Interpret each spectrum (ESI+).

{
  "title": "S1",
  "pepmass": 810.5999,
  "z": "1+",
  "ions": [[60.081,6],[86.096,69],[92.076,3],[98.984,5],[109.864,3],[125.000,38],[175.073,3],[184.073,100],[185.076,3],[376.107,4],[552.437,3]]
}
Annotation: [M+H]+ of PC 38:4, C46H84NO8P (rule-based lipid annotation). Sum composition; the individual chains are not resolved. Elutes at 11.7 min. Collision energy 40.
Fragment ions: 60.081 C3H10N+; 86.096 C5H12N+; 98.984 H4O4P+; 125.000 C2H6O4P+; 184.073 C5H15NO4P+

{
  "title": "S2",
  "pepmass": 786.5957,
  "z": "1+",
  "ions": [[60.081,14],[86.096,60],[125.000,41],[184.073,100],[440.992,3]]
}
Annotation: Lipid: PC 36:2 (C44H84NO8P, [M+H]+). Elutes at 11.7 min. Collision energy 40.
Fragment ions: 60.081 C3H10N+; 86.096 C5H12N+; 125.000 C2H6O4P+; 184.073 C5H15NO4P+

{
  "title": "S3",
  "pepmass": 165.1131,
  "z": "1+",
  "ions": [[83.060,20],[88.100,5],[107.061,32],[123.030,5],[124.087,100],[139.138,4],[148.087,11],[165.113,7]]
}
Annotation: Composition C8H13N4+; not identified further. Confidence 1.00. Elutes at 11.8 min. Collision energy 40.
Fragment ions: 83.060 C4H7N2+; 107.061 C6H7N2+; 124.087 C6H10N3+; 148.087 C8H10N3+; 165.113 precursor

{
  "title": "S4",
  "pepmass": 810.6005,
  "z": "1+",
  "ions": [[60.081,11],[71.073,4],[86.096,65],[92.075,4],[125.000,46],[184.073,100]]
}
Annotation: [M+H]+ of PC 38:4, C46H84NO8P (rule-based lipid annotation). Elutes at 11.9 min. Collision energy 40.
Fragment ions: 60.081 C3H10N+; 86.096 C5H12N+; 125.000 C2H6O4P+; 184.073 C5H15NO4P+

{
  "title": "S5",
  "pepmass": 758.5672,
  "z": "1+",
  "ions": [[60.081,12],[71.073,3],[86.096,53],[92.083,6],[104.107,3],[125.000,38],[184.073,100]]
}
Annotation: Lipid: PC 34:2 (C42H80NO8P, [M+H]+). Elutes at 11.9 min. Collision energy 40.
Fragment ions: 60.081 C3H10N+; 86.096 C5H12N+; 125.000 C2H6O4P+; 184.073 C5H15NO4P+

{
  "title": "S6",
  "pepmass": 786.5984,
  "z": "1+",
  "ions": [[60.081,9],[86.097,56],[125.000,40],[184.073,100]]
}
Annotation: Fragments are those of a phosphatidylcholine. Mass fits PC 36:2, C44H84NO8P, as [M+H]+. Only the total of carbons and double bonds is known. Elutes at 11.9 min. Collision energy 40.
Fragment ions: 60.081 C3H10N+; 86.097 C5H12N+; 125.000 C2H6O4P+; 184.073 C5H15NO4P+

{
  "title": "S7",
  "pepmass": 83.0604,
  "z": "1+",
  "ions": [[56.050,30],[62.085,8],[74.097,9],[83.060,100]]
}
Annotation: Composition C4H7N2+; not identified further. Confidence 0.99. Elutes at 12.0 min. Collision energy 40.
Fragment ions: 56.050 C3H6N+; 83.060 precursor
Possible structures for C4H6N2 [M+H]+ (probability): Fomepizole, Cc1cn[nH]c1 7%; 1-Methylimidazole, Cn1ccnc1 5%; something else 88%

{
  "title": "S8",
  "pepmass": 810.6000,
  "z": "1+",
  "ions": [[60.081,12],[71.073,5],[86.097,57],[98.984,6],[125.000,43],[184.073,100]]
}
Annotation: [M+H]+ of PC 38:4, C46H84NO8P (rule-based lipid annotation). Elutes at 12.1 min. Collision energy 40.
Fragment ions: 60.081 C3H10N+; 86.097 C5H12N+; 98.984 H4O4P+; 125.000 C2H6O4P+; 184.073 C5H15NO4P+

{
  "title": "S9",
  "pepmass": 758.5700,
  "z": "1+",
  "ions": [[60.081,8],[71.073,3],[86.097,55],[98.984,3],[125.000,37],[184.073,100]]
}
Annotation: phosphatidylcholine; PC 34:2; C42H80NO8P; [M+H]+. Elutes at 12.1 min. Collision energy 40.
Fragment ions: 60.081 C3H10N+; 86.097 C5H12N+; 125.000 C2H6O4P+; 184.073 C5H15NO4P+

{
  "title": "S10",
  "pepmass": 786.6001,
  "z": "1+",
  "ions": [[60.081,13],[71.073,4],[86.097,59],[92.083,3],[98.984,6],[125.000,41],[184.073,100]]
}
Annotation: Fragments are those of a phosphatidylcholine. Mass fits PC 36:2, C44H84NO8P, as [M+H]+. Only the total of carbons and double bonds is known. Elutes at 12.1 min. Collision energy 40.
Fragment ions: 60.081 C3H10N+; 86.097 C5H12N+; 98.984 H4O4P+; 125.000 C2H6O4P+; 184.073 C5H15NO4P+

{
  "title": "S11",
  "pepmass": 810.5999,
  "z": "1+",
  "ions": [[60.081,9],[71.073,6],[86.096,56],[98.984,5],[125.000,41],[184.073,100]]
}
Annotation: [M+H]+ of PC 38:4, C46H84NO8P (rule-based lipid annotation). Elutes at 12.3 min. Collision energy 40.
Fragment ions: 60.081 C3H10N+; 86.096 C5H12N+; 98.984 H4O4P+; 125.000 C2H6O4P+; 184.073 C5H15NO4P+

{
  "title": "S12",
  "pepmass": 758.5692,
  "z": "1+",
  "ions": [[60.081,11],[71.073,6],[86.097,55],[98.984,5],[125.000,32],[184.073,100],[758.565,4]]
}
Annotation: phosphatidylcholine; PC 34:2; C42H80NO8P; [M+H]+. Elutes at 12.3 min. Collision energy 40.
Fragment ions: 60.081 C3H10N+; 86.097 C5H12N+; 98.984 H4O4P+; 125.000 C2H6O4P+; 184.073 C5H15NO4P+; 758.565 precursor

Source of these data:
Organism: Canis lupus familiaris
Instrument: Thermo Q Exactive Orbitrap
Sample: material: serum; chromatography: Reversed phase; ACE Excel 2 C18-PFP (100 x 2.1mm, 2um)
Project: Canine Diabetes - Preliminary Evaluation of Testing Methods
